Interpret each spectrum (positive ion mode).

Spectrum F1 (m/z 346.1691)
179.143 999 C12H19O+
180.147 148
346.168 122 C16H28NO5S+ precursor
136.062 71
179.121 30
221.157 29
126.023 23
193.162 22
295.112 12
255.178 11
136.053 10
123.082 10
ID: Ion formula C16H28NO5S+; adduct and structure open. Confidence 0.92. tR 2.8 min.

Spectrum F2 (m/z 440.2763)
184.073 999 C5H15NO4P+
104.107 939 C5H14NO+
86.096 184 C5H12N+
440.278 146 C20H43NO7P+ precursor
422.268 64 C20H41NO6P+
105.110 58
185.077 56
257.215 43
125.001 35
60.082 32
423.275 15
ID: LPC 12:0, C20H42NO7P, [M+H]+; lysophosphatidylcholine by its class-specific fragments. The spectrum gives chain length, not branching or attachment site. tR 2.8 min.

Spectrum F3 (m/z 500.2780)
359.258 999 C23H35O3+
131.086 640 C10H11+
67.054 453 C5H7+
117.070 450 C9H9+
93.071 444 C7H9+
201.164 421 C15H21+
91.054 396 C7H7+
79.055 389 C6H7+
105.071 387
119.087 377
267.211 358 C20H27+
129.055 344 C6H9O3+
81.071 330 C6H9+
360.268 278 C19H39NO3P+
95.086 260 C7H11+
62.061 252 C2H8NO+
169.104 249
69.071 236 C5H9+
157.103 226
285.226 219
145.103 216
59.050 203 C3H7O+
243.212 141 C18H27+
107.086 114 C8H11+
129.071 111
121.102 107 C9H13+
197.135 106
57.034 105 C3H5O+
133.103 105
159.118 99
155.087 96
117.092 92 C6H13O2+
147.118 90
361.276 88 C23H37O3+
171.119 87
109.102 87
ID: [M+H]+ of LPE 20:5, C25H42NO7P (rule-based lipid annotation). tR 2.8 min.

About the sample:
Species: Mus musculus
Instrument: Q-Exactive
Preparation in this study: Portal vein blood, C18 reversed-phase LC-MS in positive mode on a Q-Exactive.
Sample: medium: high-fat diet; method: C18 reversed-phase, positive mode, Q-Exactive; treatment: intermittent hypoxia (IHH); material: portal vein blood; time: 6 weeks; genotype: LDLR knockout; latitude and longitude as deposited: 32.84 N, 117.26 W
Project: Mouse Blood Metabolites
